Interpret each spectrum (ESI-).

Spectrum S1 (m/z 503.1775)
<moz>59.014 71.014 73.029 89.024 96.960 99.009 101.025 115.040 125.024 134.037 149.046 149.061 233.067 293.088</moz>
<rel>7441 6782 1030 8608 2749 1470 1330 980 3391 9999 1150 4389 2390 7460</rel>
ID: Level 3: related to the [M+CH3COO]- ion of 2-[(3,4,5-trihydroxyoxan-2-yl)oxymethyl]-6-(3,4,5-trimethoxyphenoxy)oxane-3,4,5-triol, COc1cc(OC2OC(COC3OCC(O)C(O)C3O)C(O)C(O)C2O)cc(OC)c1OC, with -H2O2 (-34.0055 Da). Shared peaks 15, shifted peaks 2. Formula C20H28O11, [M+CH3COO]-. Treat the relationship as a lead only. Collision energy 27.5.
Fragment ions: 293.088 = C11H17O9- | 233.067 = C9H13O7- | 149.061 = C9H9O2- | 149.046 = C5H9O5- | 134.037 = C8H6O2-• | 125.024 = C6H5O3- | 115.040 = C5H7O3- | 101.025 = C4H5O3- | 99.009 = C4H3O3- | 89.024 = C3H5O3- | 73.029 = C3H5O2- | 71.014 = C3H3O2-

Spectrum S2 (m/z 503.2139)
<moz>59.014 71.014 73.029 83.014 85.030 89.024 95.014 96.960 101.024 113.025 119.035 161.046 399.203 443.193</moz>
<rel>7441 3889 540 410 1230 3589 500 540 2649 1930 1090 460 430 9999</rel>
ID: Composition C23H35O12-; not identified further. (p = 1.00). Collision energy 27.5.
Fragment ions: 443.193 = C21H31O10- | 399.203 = C20H31O8- | 161.046 = C6H9O5- | 119.035 = C4H7O4- | 113.025 = C5H5O3- | 101.024 = C4H5O3- | 95.014 = C5H3O2- | 89.024 = C3H5O3- | 85.030 = C4H5O2- | 83.014 = C4H3O2- | 73.029 = C3H5O2- | 71.014 = C3H3O2- | 59.014 = C2H3O2-

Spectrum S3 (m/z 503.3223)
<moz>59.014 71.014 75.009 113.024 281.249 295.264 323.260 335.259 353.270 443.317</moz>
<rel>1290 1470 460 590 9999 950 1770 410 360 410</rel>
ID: Best ion formula, uncertain: C26H47O9-. (p = 0.65). Collision energy 27.5.
Fragment ions: 335.259 = C21H35O3- | 323.260 = C20H35O3- | 295.264 = C19H35O2- | 281.249 = C18H33O2- | 113.024 = C5H5O3- | 75.009 = C2H3O3- | 71.014 = C3H3O2- | 59.014 = C2H3O2-

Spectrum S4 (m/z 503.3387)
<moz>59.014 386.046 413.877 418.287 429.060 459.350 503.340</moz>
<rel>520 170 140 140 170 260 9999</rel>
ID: No confident match or formula. Collision energy 27.5.

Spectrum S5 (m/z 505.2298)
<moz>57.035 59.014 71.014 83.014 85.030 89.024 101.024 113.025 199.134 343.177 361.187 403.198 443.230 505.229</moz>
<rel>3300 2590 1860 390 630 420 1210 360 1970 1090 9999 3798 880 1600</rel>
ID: Likely formula C23H38O12 ([M-H]-, ion C23H37O12-). (p = 1.00). Collision energy 27.5.
Fragment ions: 505.229 = C23H37O12- precursor | 403.198 = C19H31O9- | 361.187 = C17H29O8- | 343.177 = C17H27O7- | 199.134 = C11H19O3- | 101.024 = C4H5O3- | 89.024 = C3H5O3- | 85.030 = C4H5O2- | 71.014 = C3H3O2- | 59.014 = C2H3O2- | 57.035 = C3H5O-

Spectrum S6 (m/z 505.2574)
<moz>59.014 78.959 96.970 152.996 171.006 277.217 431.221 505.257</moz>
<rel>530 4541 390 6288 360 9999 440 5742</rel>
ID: Lipid: LPG 18:3 (C24H43O9P, [M-H]-). Collision energy 27.5.
Fragment ions: 505.257 = C24H42O9P- precursor | 431.221 = C21H36O7P- | 277.217 = C18H29O2- | 152.996 = C3H6O5P- | 78.959 = O3P- | 59.014 = C2H3O2-

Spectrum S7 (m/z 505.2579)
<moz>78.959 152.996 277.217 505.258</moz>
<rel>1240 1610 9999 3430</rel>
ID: Level 3: LPG 18:3 | C24H43O9P | [M-H]-. Collision energy 27.5.
Fragment ions: 505.258 = C24H42O9P- precursor | 277.217 = C18H29O2- | 152.996 = C3H6O5P- | 78.959 = O3P-

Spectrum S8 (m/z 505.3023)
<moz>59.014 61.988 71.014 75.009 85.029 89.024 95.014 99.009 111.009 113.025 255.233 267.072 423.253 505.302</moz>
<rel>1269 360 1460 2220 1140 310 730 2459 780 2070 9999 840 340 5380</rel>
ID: Likely formula C25H46O10 ([M-H]-, ion C25H45O10-). Class: Fatty Acyls. (p = 0.98). Collision energy 27.5.
Candidates for C25H46O10 [M-H]-, with the chance of each: CCCCCCCCCCCCCCCC(=O)OCC(O)COC1OC(C(=O)O)C(O)C(O)C1O (in silico) (0.09) | CCCCCCCCCCCCCCCC(=O)OCC(CO)OC1OC(C(=O)O)C(O)C(O)C1O (in silico) (0.05) | other (0.86)
Fragment ions: 505.302 = C25H45O10- precursor | 267.072 = C9H15O9- | 255.233 = C16H31O2- | 113.025 = C5H5O3- | 111.009 = C5H3O3- | 99.009 = C4H3O3- | 95.014 = C5H3O2- | 85.029 = C4H5O2- | 75.009 = C2H3O3- | 71.014 = C3H3O2- | 59.014 = C2H3O2-

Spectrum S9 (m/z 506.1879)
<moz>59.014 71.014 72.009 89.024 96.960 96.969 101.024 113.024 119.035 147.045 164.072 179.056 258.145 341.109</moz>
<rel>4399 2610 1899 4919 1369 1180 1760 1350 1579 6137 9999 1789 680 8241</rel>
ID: The ion is best explained as C21H32NO13-. Collision energy 27.5.
Fragment ions: 341.109 = C12H21O11- | 179.056 = C6H11O6- | 164.072 = C9H10NO2- | 147.045 = C9H7O2- | 119.035 = C4H7O4- | 113.024 = C5H5O3- | 101.024 = C4H5O3- | 89.024 = C3H5O3- | 72.009 = C2H2NO2- | 71.014 = C3H3O2- | 59.014 = C2H3O2-

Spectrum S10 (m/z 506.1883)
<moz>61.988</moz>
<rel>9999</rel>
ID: No annotation. Collision energy 27.5.

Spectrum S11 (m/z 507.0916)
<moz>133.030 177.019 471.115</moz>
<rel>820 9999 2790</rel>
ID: No annotation. Collision energy 27.5.

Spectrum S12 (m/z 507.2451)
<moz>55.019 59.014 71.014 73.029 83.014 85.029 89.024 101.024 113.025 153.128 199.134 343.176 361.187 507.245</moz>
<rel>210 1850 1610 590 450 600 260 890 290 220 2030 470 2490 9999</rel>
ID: Likely formula C23H40O12 ([M-H]-, ion C23H39O12-). (p = 1.00). Collision energy 27.5.
Fragment ions: 507.245 = C23H39O12- precursor | 361.187 = C17H29O8- | 343.176 = C17H27O7- | 199.134 = C11H19O3- | 153.128 = C10H17O- | 113.025 = C5H5O3- | 101.024 = C4H5O3- | 89.024 = C3H5O3- | 85.029 = C4H5O2- | 83.014 = C4H3O2- | 73.029 = C3H5O2- | 71.014 = C3H3O2- | 59.014 = C2H3O2- | 55.019 = C3H3O-

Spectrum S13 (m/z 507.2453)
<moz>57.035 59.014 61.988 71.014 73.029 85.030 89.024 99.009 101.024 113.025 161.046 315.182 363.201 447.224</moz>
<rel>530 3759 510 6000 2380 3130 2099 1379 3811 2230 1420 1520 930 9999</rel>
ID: Likely formula C21H36O10 ([M+CH3COO]-, ion C23H39O12-). Class: Prenol lipids. (p = 0.94). Collision energy 27.5.
Fragment ions: 447.224 = C21H35O10- | 363.201 = C17H31O8- | 161.046 = C6H9O5- | 113.025 = C5H5O3- | 101.024 = C4H5O3- | 99.009 = C4H3O3- | 89.024 = C3H5O3- | 85.030 = C4H5O2- | 73.029 = C3H5O2- | 71.014 = C3H3O2- | 59.014 = C2H3O2- | 57.035 = C3H5O-

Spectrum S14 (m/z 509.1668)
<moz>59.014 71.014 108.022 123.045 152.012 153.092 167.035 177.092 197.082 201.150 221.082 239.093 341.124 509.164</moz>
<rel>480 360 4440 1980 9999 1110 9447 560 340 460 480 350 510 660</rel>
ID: Likely formula C24H30O12 ([M-H]-, ion C24H29O12-). Class: Tannins. (p = 0.98). Collision energy 27.5.
Fragment ions: 509.164 = C24H29O12- precursor | 341.124 = C16H21O8- | 221.082 = C12H13O4- | 201.150 = C11H21O3- | 177.092 = C11H13O2- | 167.035 = C8H7O4- | 153.092 = C9H13O2- | 152.012 = C7H4O4-• | 123.045 = C7H7O2- | 108.022 = C6H4O2-• | 59.014 = C2H3O2-

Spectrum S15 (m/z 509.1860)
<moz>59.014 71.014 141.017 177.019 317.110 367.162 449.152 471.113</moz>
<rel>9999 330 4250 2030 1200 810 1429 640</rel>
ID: No confident match or formula. Collision energy 27.5.

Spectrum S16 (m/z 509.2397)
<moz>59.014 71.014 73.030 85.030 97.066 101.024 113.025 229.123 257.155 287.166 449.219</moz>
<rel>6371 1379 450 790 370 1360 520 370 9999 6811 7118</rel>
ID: Composition C26H37O10-; not identified further. (p = 0.92). Collision energy 27.5.
Fragment ions: 449.219 = C24H33O8- | 287.166 = C18H23O3- | 257.155 = C17H21O2- | 113.025 = C5H5O3- | 101.024 = C4H5O3- | 85.030 = C4H5O2- | 73.030 = C3H5O2- | 71.014 = C3H3O2- | 59.014 = C2H3O2-

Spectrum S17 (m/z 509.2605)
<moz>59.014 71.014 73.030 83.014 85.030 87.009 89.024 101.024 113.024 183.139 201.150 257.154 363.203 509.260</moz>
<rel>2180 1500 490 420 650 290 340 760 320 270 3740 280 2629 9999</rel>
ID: Composition C23H41O12-; not identified further. (p = 0.99). Collision energy 27.5.
Fragment ions: 509.260 = C23H41O12- precursor | 363.203 = C17H31O8- | 257.154 = C17H21O2- | 201.150 = C11H21O3- | 183.139 = C11H19O2- | 113.024 = C5H5O3- | 101.024 = C4H5O3- | 89.024 = C3H5O3- | 87.009 = C3H3O3- | 85.030 = C4H5O2- | 83.014 = C4H3O2- | 73.030 = C3H5O2- | 71.014 = C3H3O2- | 59.014 = C2H3O2-

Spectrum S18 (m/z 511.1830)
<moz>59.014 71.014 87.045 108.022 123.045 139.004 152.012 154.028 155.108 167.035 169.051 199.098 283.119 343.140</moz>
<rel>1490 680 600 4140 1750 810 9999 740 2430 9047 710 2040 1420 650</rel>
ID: Likely formula C24H32O12 ([M-H]-, ion C24H31O12-). (p = 0.99). Collision energy 27.5.
Fragment ions: 343.140 = C16H23O8- | 283.119 = C14H19O6- | 199.098 = C10H15O4- | 169.051 = C8H9O4- | 167.035 = C8H7O4- | 155.108 = C9H15O2- | 152.012 = C7H4O4-• | 123.045 = C7H7O2- | 108.022 = C6H4O2-• | 87.045 = C4H7O2- | 71.014 = C3H3O2- | 59.014 = C2H3O2-

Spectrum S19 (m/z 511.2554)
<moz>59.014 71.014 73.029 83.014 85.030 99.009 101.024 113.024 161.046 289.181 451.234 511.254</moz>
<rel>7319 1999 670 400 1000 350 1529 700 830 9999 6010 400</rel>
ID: Composition C26H39O10-; not identified further. (p = 0.91). Collision energy 27.5.
Fragment ions: 511.254 = C26H39O10- precursor | 451.234 = C24H35O8- | 289.181 = C18H25O3- | 161.046 = C6H9O5- | 113.024 = C5H5O3- | 101.024 = C4H5O3- | 85.030 = C4H5O2- | 83.014 = C4H3O2- | 73.029 = C3H5O2- | 71.014 = C3H3O2- | 59.014 = C2H3O2-

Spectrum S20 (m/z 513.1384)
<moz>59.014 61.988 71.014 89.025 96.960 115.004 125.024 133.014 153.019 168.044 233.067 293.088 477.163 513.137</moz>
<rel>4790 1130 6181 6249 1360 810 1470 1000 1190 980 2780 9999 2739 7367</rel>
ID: Composition C20H30ClO13-; not identified further. Class: Organooxygen compounds. (p = 1.00). Collision energy 27.5.
Fragment ions: 513.137 = C20H30ClO13- precursor | 293.088 = C11H17O9- | 233.067 = C9H13O7- | 153.019 = C7H5O4- | 133.014 = C4H5O5- | 125.024 = C6H5O3- | 115.004 = C4H3O4- | 89.025 = C3H5O3- | 71.014 = C3H3O2- | 59.014 = C2H3O2-

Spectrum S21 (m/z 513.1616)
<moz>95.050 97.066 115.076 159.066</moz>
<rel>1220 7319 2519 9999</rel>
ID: Formula C23H30O13 ([M-H]-), rings plus double bonds: 9. No structure assigned. Collision energy 27.5.
Fragment ions: 159.066 = C7H11O4- | 115.076 = C6H11O2- | 97.066 = C6H9O- | 95.050 = C6H7O-

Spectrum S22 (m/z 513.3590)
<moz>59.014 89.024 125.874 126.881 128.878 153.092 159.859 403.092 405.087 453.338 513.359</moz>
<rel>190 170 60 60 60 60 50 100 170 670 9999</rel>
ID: Composition C32H49O5-; not identified further. (p = 0.96). Collision energy 27.5.
Fragment ions: 513.359 = C32H49O5- precursor | 453.338 = C30H45O3- | 153.092 = C9H13O2- | 89.024 = C3H5O3- | 59.014 = C2H3O2-

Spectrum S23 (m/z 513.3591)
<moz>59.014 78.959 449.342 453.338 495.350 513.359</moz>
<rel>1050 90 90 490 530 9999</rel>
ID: Composition C32H49O5-; not identified further. (p = 1.00). Collision energy 27.5.
Fragment ions: 513.359 = C32H49O5- precursor | 453.338 = C30H45O3- | 449.342 = C31H45O2- | 59.014 = C2H3O2-

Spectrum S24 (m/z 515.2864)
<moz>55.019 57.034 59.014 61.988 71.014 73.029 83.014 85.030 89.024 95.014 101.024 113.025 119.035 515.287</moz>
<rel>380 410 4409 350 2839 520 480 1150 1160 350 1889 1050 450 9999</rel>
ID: Composition C26H43O10-; not identified further. (p = 0.98). Collision energy 27.5.
Fragment ions: 515.287 = C26H43O10- precursor | 119.035 = C4H7O4- | 113.025 = C5H5O3- | 101.024 = C4H5O3- | 95.014 = C5H3O2- | 89.024 = C3H5O3- | 85.030 = C4H5O2- | 83.014 = C4H3O2- | 73.029 = C3H5O2- | 71.014 = C3H3O2- | 59.014 = C2H3O2- | 57.034 = C3H5O- | 55.019 = C3H3O-

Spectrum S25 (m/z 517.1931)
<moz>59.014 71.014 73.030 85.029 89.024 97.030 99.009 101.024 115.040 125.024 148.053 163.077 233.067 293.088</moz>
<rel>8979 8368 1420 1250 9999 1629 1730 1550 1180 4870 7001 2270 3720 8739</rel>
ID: Likely formula C22H32O11 ([M+HCOO]-, ion C23H33O13-). (p = 0.75). Collision energy 27.5.
Fragment ions: 293.088 = C11H17O9- | 233.067 = C9H13O7- | 163.077 = C10H11O2- | 148.053 = C9H8O2-• | 125.024 = C6H5O3- | 115.040 = C5H7O3- | 101.024 = C4H5O3- | 99.009 = C4H3O3- | 97.030 = C5H5O2- | 89.024 = C3H5O3- | 85.029 = C4H5O2- | 73.030 = C3H5O2- | 71.014 = C3H3O2- | 59.014 = C2H3O2-

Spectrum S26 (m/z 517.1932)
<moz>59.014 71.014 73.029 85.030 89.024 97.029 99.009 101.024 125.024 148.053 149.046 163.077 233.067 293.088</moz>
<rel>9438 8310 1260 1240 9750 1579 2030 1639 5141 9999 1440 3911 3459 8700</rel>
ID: Likely formula C22H32O11 ([M+HCOO]-, ion C23H33O13-). (p = 0.75). Collision energy 27.5.
Fragment ions: 293.088 = C11H17O9- | 233.067 = C9H13O7- | 163.077 = C10H11O2- | 149.046 = C5H9O5- | 148.053 = C9H8O2-• | 125.024 = C6H5O3- | 101.024 = C4H5O3- | 99.009 = C4H3O3- | 97.029 = C5H5O2- | 89.024 = C3H5O3- | 85.030 = C4H5O2- | 73.029 = C3H5O2- | 71.014 = C3H3O2- | 59.014 = C2H3O2-

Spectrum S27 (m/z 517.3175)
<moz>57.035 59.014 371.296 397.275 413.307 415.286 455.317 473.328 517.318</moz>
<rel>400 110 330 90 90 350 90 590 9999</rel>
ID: Composition C30H45O7-; not identified further. Class: Steroids and steroid derivatives. (p = 0.98). Collision energy 27.5.
Fragment ions: 517.318 = C30H45O7- precursor | 473.328 = C29H45O5- | 455.317 = C29H43O4- | 415.286 = C26H39O4- | 397.275 = C26H37O3- | 371.296 = C25H39O2- | 59.014 = C2H3O2- | 57.035 = C3H5O-

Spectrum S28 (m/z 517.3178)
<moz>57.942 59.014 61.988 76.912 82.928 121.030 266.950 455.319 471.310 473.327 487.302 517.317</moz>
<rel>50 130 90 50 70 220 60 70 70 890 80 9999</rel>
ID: Composition C30H45O7-; not identified further. (p = 0.97). Collision energy 27.5.
Fragment ions: 517.317 = C30H45O7- precursor | 473.327 = C29H45O5- | 471.310 = C29H43O5- | 121.030 = C7H5O2- | 59.014 = C2H3O2-

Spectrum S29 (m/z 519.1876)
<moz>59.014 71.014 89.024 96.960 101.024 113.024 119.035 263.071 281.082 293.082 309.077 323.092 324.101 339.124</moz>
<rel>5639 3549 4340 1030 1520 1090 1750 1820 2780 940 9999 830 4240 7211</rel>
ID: Likely formula C26H32O11 ([M-H]-, ion C26H31O11-). (p = 0.98). Collision energy 27.5.
Fragment ions: 339.124 = C20H19O5- | 324.101 = C19H16O5-• | 323.092 = C19H15O5- | 309.077 = C18H13O5- | 293.082 = C18H13O4- | 281.082 = C17H13O4- | 263.071 = C17H11O3- | 119.035 = C4H7O4- | 113.024 = C5H5O3- | 101.024 = C4H5O3- | 89.024 = C3H5O3- | 71.014 = C3H3O2- | 59.014 = C2H3O2-

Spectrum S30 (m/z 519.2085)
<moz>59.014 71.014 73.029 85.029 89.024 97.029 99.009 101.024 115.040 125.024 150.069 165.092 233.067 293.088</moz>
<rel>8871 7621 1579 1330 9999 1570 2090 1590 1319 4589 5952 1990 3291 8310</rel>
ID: Likely formula C21H32O11 ([M+CH3COO]-, ion C23H35O13-). (p = 0.92). Collision energy 27.5.
Fragment ions: 293.088 = C11H17O9- | 233.067 = C9H13O7- | 165.092 = C10H13O2- | 150.069 = C9H10O2-• | 125.024 = C6H5O3- | 115.040 = C5H7O3- | 101.024 = C4H5O3- | 99.009 = C4H3O3- | 97.029 = C5H5O2- | 89.024 = C3H5O3- | 85.029 = C4H5O2- | 73.029 = C3H5O2- | 71.014 = C3H3O2- | 59.014 = C2H3O2-

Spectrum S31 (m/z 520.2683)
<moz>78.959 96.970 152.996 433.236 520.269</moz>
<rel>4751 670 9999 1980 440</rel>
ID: Likely formula C24H44NO9P ([M-H]-, ion C24H43NO9P-). Class: Glycerophospholipids. (p = 1.00). Collision energy 27.5.
Fragment ions: 520.269 = C24H43NO9P- precursor | 433.236 = C21H38O7P- | 152.996 = C3H6O5P- | 96.970 = H2O4P- | 78.959 = O3P-

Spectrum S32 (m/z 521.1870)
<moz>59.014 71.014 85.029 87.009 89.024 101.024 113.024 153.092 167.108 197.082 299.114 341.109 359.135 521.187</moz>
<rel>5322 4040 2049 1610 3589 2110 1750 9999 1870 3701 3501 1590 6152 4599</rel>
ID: Composition C22H33O14-; not identified further. (p = 1.00). Collision energy 27.5.
Fragment ions: 521.187 = C22H33O14- precursor | 359.135 = C16H23O9- | 341.109 = C12H21O11- | 299.114 = C14H19O7- | 197.082 = C10H13O4- | 167.108 = C10H15O2- | 153.092 = C9H13O2- | 113.024 = C5H5O3- | 101.024 = C4H5O3- | 89.024 = C3H5O3- | 87.009 = C3H3O3- | 85.029 = C4H5O2- | 71.014 = C3H3O2- | 59.014 = C2H3O2-

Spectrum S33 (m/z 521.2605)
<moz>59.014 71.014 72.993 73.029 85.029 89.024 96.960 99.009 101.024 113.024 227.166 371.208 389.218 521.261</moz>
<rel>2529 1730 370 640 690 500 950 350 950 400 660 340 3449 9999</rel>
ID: Likely formula C24H42O12 ([M-H]-, ion C24H41O12-). (p = 0.95). Collision energy 27.5.
Fragment ions: 521.261 = C24H41O12- precursor | 389.218 = C19H33O8- | 371.208 = C19H31O7- | 227.166 = C13H23O3- | 113.024 = C5H5O3- | 101.024 = C4H5O3- | 99.009 = C4H3O3- | 89.024 = C3H5O3- | 85.029 = C4H5O2- | 73.029 = C3H5O2- | 72.993 = C2HO3- | 71.014 = C3H3O2- | 59.014 = C2H3O2-

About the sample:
Organism listed for the study: Manihot esculenta
Acquired on: Q Exactive
Project: Reference metabolome of Manihot esculenta, several tissues, redundant spectra removed
